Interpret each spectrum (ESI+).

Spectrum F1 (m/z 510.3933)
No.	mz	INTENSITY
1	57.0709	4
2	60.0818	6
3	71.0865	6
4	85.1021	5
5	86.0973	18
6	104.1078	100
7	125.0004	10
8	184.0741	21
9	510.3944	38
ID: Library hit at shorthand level: LPC O-18:0 | C26H56NO6P | [M+H]+. (ether lysophosphatidylcholine). It comes off at 5.5 min.
Fragment ions: 57.0709 = C4H9+; 60.0818 = C3H10N+; 71.0865 = C5H11+; 85.1021 = C6H13+; 86.0973 = C5H12N+; 104.1078 = C5H14NO+; 125.0004 = C2H6O4P+; 510.3944 = C26H57NO6P+ precursor

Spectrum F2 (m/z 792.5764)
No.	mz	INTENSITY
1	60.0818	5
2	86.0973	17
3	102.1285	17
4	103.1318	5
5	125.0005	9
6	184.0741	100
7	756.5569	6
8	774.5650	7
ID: [M+H]+ of PC 34:1;O2, C42H82NO10P. It comes off at 5.6 min.
Fragment ions: 60.0818 = C3H10N+; 86.0973 = C5H12N+; 102.1285 = C6H16N+; 125.0005 = C2H6O4P+; 756.5569 = C42H79NO8P+; 774.5650 = C42H81NO9P+

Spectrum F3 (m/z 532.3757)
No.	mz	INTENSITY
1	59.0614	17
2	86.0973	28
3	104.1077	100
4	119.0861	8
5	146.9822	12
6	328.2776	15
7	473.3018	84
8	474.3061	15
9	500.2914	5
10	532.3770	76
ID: C26H56NNaO6P+; most likely C26H56NO6P as [M+Na]+. No structure assigned. Class: Glycerophospholipids. It comes off at 5.6 min.
Fragment ions: 86.0973 = C5H12N+; 104.1077 = C5H14NO+; 119.0861 = C9H11+; 146.9822 = C2H5NaO4P+; 473.3018 = C23H47NaO6P+; 532.3770 = C26H56NNaO6P+ precursor

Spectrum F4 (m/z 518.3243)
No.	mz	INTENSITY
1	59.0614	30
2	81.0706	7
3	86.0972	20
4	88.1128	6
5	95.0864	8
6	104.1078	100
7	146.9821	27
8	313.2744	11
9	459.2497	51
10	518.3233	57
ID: LPC 16:0, C24H50NO7P, [M+Na]+ (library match). Belongs to lysophosphatidylcholine. It comes off at 5.6 min.
Fragment ions: 81.0706 = C6H9+; 86.0972 = C5H12N+; 95.0864 = C7H11+; 104.1078 = C5H14NO+; 146.9821 = C2H5NaO4P+; 313.2744 = C19H37O3+; 459.2497 = C21H41NaO7P+; 518.3233 = C24H50NNaO7P+ precursor

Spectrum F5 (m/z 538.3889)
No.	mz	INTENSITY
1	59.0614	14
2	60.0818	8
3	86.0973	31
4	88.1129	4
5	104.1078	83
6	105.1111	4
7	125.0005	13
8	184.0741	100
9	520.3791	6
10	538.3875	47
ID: Lipid: LPC 19:0 (C27H56NO7P, [M+H]+). It comes off at 5.6 min.
Fragment ions: 60.0818 = C3H10N+; 86.0973 = C5H12N+; 88.1129 = C5H14N+; 104.1078 = C5H14NO+; 125.0005 = C2H6O4P+; 520.3791 = C27H55NO6P+; 538.3875 = C27H57NO7P+ precursor

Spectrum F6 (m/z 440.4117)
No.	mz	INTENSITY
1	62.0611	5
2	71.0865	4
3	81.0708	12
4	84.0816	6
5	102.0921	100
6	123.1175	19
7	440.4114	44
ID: Formula C27H53NO3 ([M+H]+), rings plus double bonds: 2. No structure assigned. It comes off at 5.6 min.
Fragment ions: 62.0611 = C2H8NO+; 71.0865 = C5H11+; 81.0708 = C6H9+; 84.0816 = C5H10N+; 102.0921 = C5H12NO+; 123.1175 = C9H15+; 440.4114 = C27H54NO3+ precursor

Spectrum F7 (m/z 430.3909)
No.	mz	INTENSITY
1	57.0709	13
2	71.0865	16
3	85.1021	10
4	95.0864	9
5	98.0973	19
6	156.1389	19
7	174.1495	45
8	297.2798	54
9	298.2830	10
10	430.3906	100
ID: C25H52NO4+; most likely C25H51NO4 as [M+H]+. No structure assigned. Class: Fatty Acyls. It comes off at 5.7 min.
Fragment ions: 57.0709 = C4H9+; 71.0865 = C5H11+; 85.1021 = C6H13+; 95.0864 = C7H11+; 98.0973 = C6H12N+; 156.1389 = C9H18NO+; 174.1495 = C9H20NO2+; 297.2798 = C19H37O2+; 430.3906 = C25H52NO4+ precursor
Chance of each structure for C25H51NO4 [M+H]+: CCCCCCCCCCCCCCCC(=O)OC(C)CN(CC(C)O)CC(C)O (in silico): 19%; something else: 81%

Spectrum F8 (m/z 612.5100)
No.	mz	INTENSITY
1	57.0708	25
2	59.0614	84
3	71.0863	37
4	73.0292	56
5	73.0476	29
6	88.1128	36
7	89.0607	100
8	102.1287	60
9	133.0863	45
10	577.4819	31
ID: The ion is C32H70NO9+. Class: Organooxygen compounds. It comes off at 6.1 min.
Fragment ions: 57.0708 = C4H9+; 71.0863 = C5H11+; 73.0292 = C3H5O2+

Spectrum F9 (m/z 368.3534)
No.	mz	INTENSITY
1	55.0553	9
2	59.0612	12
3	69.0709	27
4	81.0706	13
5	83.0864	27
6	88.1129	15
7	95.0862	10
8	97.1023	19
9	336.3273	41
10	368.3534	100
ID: C23H46NO2+; most likely C23H45NO2 as [M+H]+. No structure assigned. It comes off at 6.2 min.
Fragment ions: 55.0553 = C4H7+; 69.0709 = C5H9+; 81.0706 = C6H9+; 83.0864 = C6H11+; 88.1129 = C5H14N+; 95.0862 = C7H11+; 97.1023 = C7H13+; 336.3273 = C22H42NO+; 368.3534 = C23H46NO2+ precursor

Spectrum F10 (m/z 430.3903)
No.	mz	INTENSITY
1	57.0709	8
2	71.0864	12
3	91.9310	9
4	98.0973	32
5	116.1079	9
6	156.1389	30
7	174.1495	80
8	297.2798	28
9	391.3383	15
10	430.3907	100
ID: C25H52NO4+; most likely C25H51NO4 as [M+H]+. No structure assigned. Class: Fatty Acyls. It comes off at 6.2 min.
Fragment ions: 57.0709 = C4H9+; 71.0864 = C5H11+; 98.0973 = C6H12N+; 116.1079 = C6H14NO+; 156.1389 = C9H18NO+; 174.1495 = C9H20NO2+; 297.2798 = C19H37O2+; 430.3907 = C25H52NO4+ precursor
Chance of each structure for C25H51NO4 [M+H]+: CCCCCCCCCCCCCCCC(=O)OC(C)CN(CC(C)O)CC(C)O (in silico): 19%; something else: 81%

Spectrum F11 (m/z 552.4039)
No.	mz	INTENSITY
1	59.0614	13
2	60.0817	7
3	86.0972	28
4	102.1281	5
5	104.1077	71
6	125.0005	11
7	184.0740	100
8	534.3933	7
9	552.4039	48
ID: [M+H]+ of LPC 20:0, C28H58NO7P (rule-based lipid annotation). It comes off at 6.2 min.
Fragment ions: 60.0817 = C3H10N+; 86.0972 = C5H12N+; 102.1281 = C6H16N+; 104.1077 = C5H14NO+; 125.0005 = C2H6O4P+; 534.3933 = C28H57NO6P+; 552.4039 = C28H59NO7P+ precursor

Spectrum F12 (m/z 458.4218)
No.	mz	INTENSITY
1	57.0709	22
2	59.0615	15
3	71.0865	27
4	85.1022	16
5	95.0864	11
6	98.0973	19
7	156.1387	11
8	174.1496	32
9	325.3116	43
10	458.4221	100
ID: The ion is C27H56NO4+. Class: Fatty Acyls. It comes off at 6.5 min.
Fragment ions: 57.0709 = C4H9+; 71.0865 = C5H11+; 85.1022 = C6H13+; 95.0864 = C7H11+; 98.0973 = C6H12N+; 156.1387 = C9H18NO+; 174.1496 = C9H20NO2+; 325.3116 = C21H41O2+; 458.4221 = C27H56NO4+ precursor

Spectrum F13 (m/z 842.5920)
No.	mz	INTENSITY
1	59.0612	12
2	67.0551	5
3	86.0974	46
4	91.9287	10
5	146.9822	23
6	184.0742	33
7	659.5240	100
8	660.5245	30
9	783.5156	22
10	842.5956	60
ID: Formula C44H86NO10P ([M+Na]+), rings plus double bonds: 3. No structure assigned. It comes off at 6.5 min.
Fragment ions: 67.0551 = C5H7+; 86.0974 = C5H12N+; 146.9822 = C2H5NaO4P+; 783.5156 = C41H77NaO10P+; 842.5956 = C44H86NNaO10P+ precursor

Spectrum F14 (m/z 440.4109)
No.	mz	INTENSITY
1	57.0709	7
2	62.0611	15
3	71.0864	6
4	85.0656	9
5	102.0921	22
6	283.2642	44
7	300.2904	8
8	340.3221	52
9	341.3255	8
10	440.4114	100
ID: C27H54NO3+; most likely C27H53NO3 as [M+H]+. No structure assigned. Class: Fatty Acyls. It comes off at 6.6 min.
Fragment ions: 57.0709 = C4H9+; 62.0611 = C2H8NO+; 71.0864 = C5H11+; 85.0656 = C5H9O+; 102.0921 = C5H12NO+; 283.2642 = C18H35O2+; 300.2904 = C18H38NO2+; 340.3221 = C21H42NO2+; 440.4114 = C27H54NO3+ precursor
Chance of each structure for C27H53NO3 [M+H]+: CCCCCCCCCCCCCCCC(=O)OCCN1C(C)(C)CC(O)CC1(C)C (in silico): 20%; something else: 80%

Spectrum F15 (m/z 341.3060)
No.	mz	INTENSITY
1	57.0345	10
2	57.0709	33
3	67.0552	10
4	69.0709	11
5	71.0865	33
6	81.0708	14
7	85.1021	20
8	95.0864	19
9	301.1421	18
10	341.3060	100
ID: [M+H-H2O]+ of MG 18:0, C21H42O4. It comes off at 6.6 min.
Fragment ions: 57.0345 = C3H5O+; 57.0709 = C4H9+; 67.0552 = C5H7+; 69.0709 = C5H9+; 71.0865 = C5H11+; 81.0708 = C6H9+; 85.1021 = C6H13+; 95.0864 = C7H11+; 341.3060 = C21H41O3+ precursor

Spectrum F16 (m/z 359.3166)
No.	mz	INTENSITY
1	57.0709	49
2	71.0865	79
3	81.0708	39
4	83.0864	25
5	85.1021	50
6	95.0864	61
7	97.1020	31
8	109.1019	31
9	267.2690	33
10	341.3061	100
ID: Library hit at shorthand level: MG 18:0 | C21H42O4 | [M+H]+. Belongs to monoacylglycerol. It comes off at 6.6 min.
Fragment ions: 57.0709 = C4H9+; 71.0865 = C5H11+; 81.0708 = C6H9+; 83.0864 = C6H11+; 85.1021 = C6H13+; 95.0864 = C7H11+; 97.1020 = C7H13+; 109.1019 = C8H13+; 267.2690 = C18H35O+; 341.3061 = C21H41O3+

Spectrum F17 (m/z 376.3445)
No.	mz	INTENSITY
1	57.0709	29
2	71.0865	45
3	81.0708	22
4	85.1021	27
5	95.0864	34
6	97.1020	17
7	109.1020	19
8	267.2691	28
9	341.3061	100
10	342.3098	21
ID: [M+NH4]+ of C21H42O4. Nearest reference: MG 18:0; the fit is partial. (monoacylglycerol). It comes off at 6.7 min.
Fragment ions: 71.0865 = C5H11+; 81.0708 = C6H9+; 85.1021 = C6H13+; 95.0864 = C7H11+; 97.1020 = C7H13+; 109.1020 = C8H13+; 267.2691 = C18H35O+; 341.3061 = C21H41O3+

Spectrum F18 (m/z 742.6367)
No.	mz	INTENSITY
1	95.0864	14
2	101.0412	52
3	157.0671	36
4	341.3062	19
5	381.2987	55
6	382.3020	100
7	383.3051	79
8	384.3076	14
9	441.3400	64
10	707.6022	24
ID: Formula only (level 4): ion C47H84NO5+; adduct uncertain. It comes off at 6.7 min.
Fragment ions: 95.0864 = C7H11+; 341.3062 = C21H41O3+; 441.3400 = C29H45O3+; 707.6022 = C47H79O4+

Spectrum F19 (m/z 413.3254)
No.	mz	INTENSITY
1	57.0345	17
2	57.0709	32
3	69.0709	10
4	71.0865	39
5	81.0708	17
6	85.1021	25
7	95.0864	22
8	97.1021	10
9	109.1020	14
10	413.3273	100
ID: The ion is C24H45O5+. It comes off at 6.7 min.
Fragment ions: 57.0345 = C3H5O+; 57.0709 = C4H9+; 69.0709 = C5H9+; 71.0865 = C5H11+; 81.0708 = C6H9+; 85.1021 = C6H13+; 95.0864 = C7H11+; 97.1021 = C7H13+; 109.1020 = C8H13+; 413.3273 = C24H45O5+ precursor

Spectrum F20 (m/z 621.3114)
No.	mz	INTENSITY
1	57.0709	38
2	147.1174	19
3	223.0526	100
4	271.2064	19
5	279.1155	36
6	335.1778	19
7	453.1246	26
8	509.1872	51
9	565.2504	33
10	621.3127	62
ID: The ion is C33H51O7P2+. Class: Benzene and substituted derivatives. It comes off at 6.7 min.
Fragment ions: 57.0709 = C4H9+; 147.1174 = C11H15+; 271.2064 = C19H27O+; 453.1246 = C21H27O7P2+; 509.1872 = C25H35O7P2+; 565.2504 = C29H43O7P2+; 621.3127 = C33H51O7P2+ precursor

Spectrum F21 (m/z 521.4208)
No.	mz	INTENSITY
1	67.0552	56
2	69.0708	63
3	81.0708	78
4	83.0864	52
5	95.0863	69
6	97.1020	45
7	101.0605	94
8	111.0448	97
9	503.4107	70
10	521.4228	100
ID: Level 4: C32H57O5+. It comes off at 6.7 min.
Fragment ions: 67.0552 = C5H7+; 69.0708 = C5H9+; 81.0708 = C6H9+; 83.0864 = C6H11+; 95.0863 = C7H11+; 97.1020 = C7H13+; 101.0605 = C5H9O2+; 111.0448 = C6H7O2+; 503.4107 = C32H55O4+; 521.4228 = C32H57O5+ precursor

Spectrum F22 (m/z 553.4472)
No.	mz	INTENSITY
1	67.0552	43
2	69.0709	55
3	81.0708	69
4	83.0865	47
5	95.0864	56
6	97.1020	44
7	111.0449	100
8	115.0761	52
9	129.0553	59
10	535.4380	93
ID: Level 4: C33H61O6+. It comes off at 6.8 min.
Fragment ions: 67.0552 = C5H7+; 69.0709 = C5H9+; 81.0708 = C6H9+; 83.0865 = C6H11+; 95.0864 = C7H11+; 97.1020 = C7H13+; 111.0449 = C6H7O2+; 115.0761 = C6H11O2+; 129.0553 = C6H9O3+; 535.4380 = C33H59O5+

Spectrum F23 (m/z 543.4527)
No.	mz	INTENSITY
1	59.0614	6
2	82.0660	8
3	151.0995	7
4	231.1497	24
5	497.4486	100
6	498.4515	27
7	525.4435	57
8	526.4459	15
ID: Best formula C34H58N2O3 as [M+H]+; not identified further. It comes off at 6.8 min.
Fragment ions: 59.0614 = C2H7N2+; 82.0660 = C5H8N+; 231.1497 = C14H19N2O+; 497.4486 = C33H57N2O+; 525.4435 = C34H57N2O2+

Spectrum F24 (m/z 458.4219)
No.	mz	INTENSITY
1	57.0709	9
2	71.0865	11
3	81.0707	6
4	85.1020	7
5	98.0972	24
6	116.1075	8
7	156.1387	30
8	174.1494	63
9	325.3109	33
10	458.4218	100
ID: The ion is C27H56NO4+. Class: Fatty Acyls. It comes off at 7.3 min.
Fragment ions: 57.0709 = C4H9+; 71.0865 = C5H11+; 81.0707 = C6H9+; 85.1020 = C6H13+; 98.0972 = C6H12N+; 116.1075 = C6H14NO+; 156.1387 = C9H18NO+; 174.1494 = C9H20NO2+; 325.3109 = C21H41O2+; 458.4218 = C27H56NO4+ precursor

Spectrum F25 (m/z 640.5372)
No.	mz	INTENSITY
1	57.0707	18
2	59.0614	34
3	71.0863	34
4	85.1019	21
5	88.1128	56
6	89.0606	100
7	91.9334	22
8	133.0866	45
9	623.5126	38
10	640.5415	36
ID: The ion is C34H74NO9+. Class: Organooxygen compounds. It comes off at 7.6 min.
Fragment ions: 57.0707 = C4H9+; 71.0863 = C5H11+; 85.1019 = C6H13+; 623.5126 = C34H71O9+; 640.5415 = C34H74NO9+ precursor

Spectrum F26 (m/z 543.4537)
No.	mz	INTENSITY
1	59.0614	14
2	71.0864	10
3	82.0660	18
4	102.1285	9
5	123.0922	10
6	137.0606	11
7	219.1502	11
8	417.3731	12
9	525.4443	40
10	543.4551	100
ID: Precursor ion composition C34H59N2O3+; no structure assigned. It comes off at 8.1 min.
Fragment ions: 59.0614 = C2H7N2+; 71.0864 = C5H11+; 82.0660 = C5H8N+; 102.1285 = C6H16N+; 123.0922 = C7H11N2+; 137.0606 = C8H9O2+; 219.1502 = C13H19N2O+; 417.3731 = C28H49O2+; 525.4443 = C34H57N2O2+; 543.4551 = C34H59N2O3+ precursor

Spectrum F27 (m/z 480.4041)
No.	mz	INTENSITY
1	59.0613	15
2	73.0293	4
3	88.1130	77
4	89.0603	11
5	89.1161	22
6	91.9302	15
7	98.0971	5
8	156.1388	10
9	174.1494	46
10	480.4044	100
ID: The ion is C27H55NNaO4+. Class: Fatty Acyls. This ion alone may not settle the call. It comes off at 8.1 min.
Fragment ions: 73.0293 = C3H5O2+; 88.1130 = C5H14N+; 98.0971 = C6H12N+; 156.1388 = C9H18NO+; 174.1494 = C9H20NO2+; 480.4044 = C27H55NNaO4+ precursor

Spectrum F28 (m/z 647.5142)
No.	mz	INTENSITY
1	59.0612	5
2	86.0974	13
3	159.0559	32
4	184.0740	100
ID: sphingomyelin; SM 30:1;O2; C35H71N2O6P; [M+H]+. It comes off at 8.1 min.
Fragment ions: 59.0612 = C2H7N2+; 86.0974 = C5H12N+; 159.0559 = C9H7N2O+

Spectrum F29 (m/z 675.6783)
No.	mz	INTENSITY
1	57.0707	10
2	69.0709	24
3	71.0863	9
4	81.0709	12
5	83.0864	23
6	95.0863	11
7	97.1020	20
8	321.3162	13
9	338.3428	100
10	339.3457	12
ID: The ion is C44H87N2O2+. Class: Fatty Acyls. It comes off at 8.2 min.
Fragment ions: 57.0707 = C4H9+; 69.0709 = C5H9+; 71.0863 = C5H11+; 81.0709 = C6H9+; 83.0864 = C6H11+; 95.0863 = C7H11+; 97.1020 = C7H13+; 321.3162 = C22H41O+; 338.3428 = C22H44NO+

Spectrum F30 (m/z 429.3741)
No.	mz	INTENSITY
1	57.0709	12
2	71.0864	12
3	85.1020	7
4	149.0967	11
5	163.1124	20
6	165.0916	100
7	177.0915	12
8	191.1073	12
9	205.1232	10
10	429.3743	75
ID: The ion is C29H49O2+. Class: Prenol lipids. It comes off at 8.2 min.
Fragment ions: 57.0709 = C4H9+; 71.0864 = C5H11+; 85.1020 = C6H13+; 149.0967 = C10H13O+; 163.1124 = C11H15O+; 165.0916 = C10H13O2+; 177.0915 = C11H13O2+; 191.1073 = C12H15O2+; 205.1232 = C13H17O2+; 429.3743 = C29H49O2+ precursor
Chance of each structure: Cc1c(C)c2c(c(C)c1O)C=CC(C)(CCCC(C)CCCC(C)CCCC(C)C)O2 as [M+H]+: 12%; Tocopherylquinone, CC1=C(C)C(=O)C(CCC(C)(O)CCCC(C)CCCC(C)CCCC(C)C)=C(C)C1=O as [M+H-H2O]+: 9%; Cc1c(C)c2c(c(C)c1O)CCC(C)(CCCC(C)CCCC(C)CCCC(C)(C)O)O2 as [M+H-H2O]+: 4%; 13-hydroxy-alpha-tocopherol, Cc1c(C)c2c(c(C)c1O)CCC(C)(CCCC(C)CCCC(C)CCCC(C)CO)O2 as [M+H-H2O]+: 3%; something else: 72%

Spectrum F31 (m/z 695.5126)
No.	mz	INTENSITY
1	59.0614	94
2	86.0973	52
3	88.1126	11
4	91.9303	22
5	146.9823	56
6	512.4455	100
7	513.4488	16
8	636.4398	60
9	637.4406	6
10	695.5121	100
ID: C37H73N2NaO6P+; most likely C37H73N2O6P as [M+Na]+. No structure assigned. Class: Sphingolipids. It comes off at 8.4 min.
Fragment ions: 59.0614 = C2H7N2+; 86.0973 = C5H12N+; 88.1126 = C5H14N+; 146.9823 = C2H5NaO4P+; 512.4455 = C32H59NNaO2+; 636.4398 = C34H64NNaO6P+; 695.5121 = C37H73N2NaO6P+ precursor

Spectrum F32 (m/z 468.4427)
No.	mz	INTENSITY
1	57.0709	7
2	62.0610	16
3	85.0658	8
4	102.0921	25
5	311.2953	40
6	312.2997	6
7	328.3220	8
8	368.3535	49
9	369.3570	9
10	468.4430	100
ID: C29H58NO3+; most likely C29H57NO3 as [M+H]+. No structure assigned. It comes off at 8.5 min.
Fragment ions: 57.0709 = C4H9+; 62.0610 = C2H8NO+; 85.0658 = C5H9O+; 102.0921 = C5H12NO+; 311.2953 = C20H39O2+; 328.3220 = C20H42NO2+; 368.3535 = C23H46NO2+; 468.4430 = C29H58NO3+ precursor
Chance of each structure for C29H57NO3 [M+H]+: CCCCCCCCCCCCCCCCCC(=O)OCCN1C(C)(C)CC(O)CC1(C)C: 49%; something else: 51%

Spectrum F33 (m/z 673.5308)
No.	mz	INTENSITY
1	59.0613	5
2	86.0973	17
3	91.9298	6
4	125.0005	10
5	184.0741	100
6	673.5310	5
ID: sphingomyelin; SM 32:2;O2; C37H73N2O6P; [M+H]+. Only the total of carbons and double bonds is known. It comes off at 8.5 min.
Fragment ions: 59.0613 = C2H7N2+; 86.0973 = C5H12N+; 125.0005 = C2H6O4P+; 673.5310 = C37H74N2O6P+ precursor

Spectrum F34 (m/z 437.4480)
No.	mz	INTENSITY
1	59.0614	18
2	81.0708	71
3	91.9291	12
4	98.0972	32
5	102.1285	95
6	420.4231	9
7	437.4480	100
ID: C28H57N2O+; most likely C28H56N2O as [M+H]+. No structure assigned. It comes off at 8.5 min.
Fragment ions: 59.0614 = C2H7N2+; 81.0708 = C6H9+; 98.0972 = C6H12N+; 102.1285 = C6H16N+; 420.4231 = C28H54NO+; 437.4480 = C28H57N2O+ precursor

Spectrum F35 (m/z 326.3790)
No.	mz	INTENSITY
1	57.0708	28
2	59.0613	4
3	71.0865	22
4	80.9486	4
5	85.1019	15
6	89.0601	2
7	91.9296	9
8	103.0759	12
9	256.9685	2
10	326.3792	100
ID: The ion is C22H48N+. Class: Organonitrogen compounds. It comes off at 8.6 min.
Fragment ions: 57.0708 = C4H9+; 71.0865 = C5H11+; 85.1019 = C6H13+; 326.3792 = C22H48N+ precursor

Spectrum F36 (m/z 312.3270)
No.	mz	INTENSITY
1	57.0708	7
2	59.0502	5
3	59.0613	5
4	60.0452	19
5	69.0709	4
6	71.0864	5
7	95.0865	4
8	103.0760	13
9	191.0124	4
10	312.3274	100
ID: C20H42NO+; most likely C20H41NO as [M+H]+. No structure assigned. It comes off at 8.8 min.
Fragment ions: 57.0708 = C4H9+; 59.0502 = C3H7O+; 60.0452 = C2H6NO+; 69.0709 = C5H9+; 71.0864 = C5H11+; 95.0865 = C7H11+; 312.3274 = C20H42NO+ precursor
Chance of each structure for C20H41NO [M+H]+: N-octadecylacetamide, CCCCCCCCCCCCCCCCCCNC(C)=O: 32%; something else: 68%

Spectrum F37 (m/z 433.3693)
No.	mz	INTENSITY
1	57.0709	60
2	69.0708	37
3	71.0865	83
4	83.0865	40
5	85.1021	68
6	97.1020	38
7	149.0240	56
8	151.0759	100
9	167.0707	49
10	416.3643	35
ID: The ion is C28H49O3+. Class: Prenol lipids. It comes off at 8.9 min.
Fragment ions: 57.0709 = C4H9+; 69.0708 = C5H9+; 71.0865 = C5H11+; 83.0865 = C6H11+; 85.1021 = C6H13+; 97.1020 = C7H13+; 151.0759 = C9H11O2+; 167.0707 = C9H11O3+

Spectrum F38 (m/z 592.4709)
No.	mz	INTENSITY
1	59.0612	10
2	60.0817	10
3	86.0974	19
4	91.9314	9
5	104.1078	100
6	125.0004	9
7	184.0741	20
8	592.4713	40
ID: [M+H]+ of LPC O-24:1, C32H66NO6P. It comes off at 9.0 min.
Fragment ions: 60.0817 = C3H10N+; 86.0974 = C5H12N+; 104.1078 = C5H14NO+; 125.0004 = C2H6O4P+; 592.4713 = C32H67NO6P+ precursor

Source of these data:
Organism or sample type: Homo sapiens
Acquired on: Q-Exactive
Study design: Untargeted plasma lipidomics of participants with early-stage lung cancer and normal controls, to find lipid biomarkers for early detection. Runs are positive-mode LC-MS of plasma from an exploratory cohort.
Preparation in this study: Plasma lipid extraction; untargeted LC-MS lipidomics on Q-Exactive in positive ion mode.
Clinical group: normal control
Method: positive mode LC-MS, Q-Exactive
Material: plasma
Dataset: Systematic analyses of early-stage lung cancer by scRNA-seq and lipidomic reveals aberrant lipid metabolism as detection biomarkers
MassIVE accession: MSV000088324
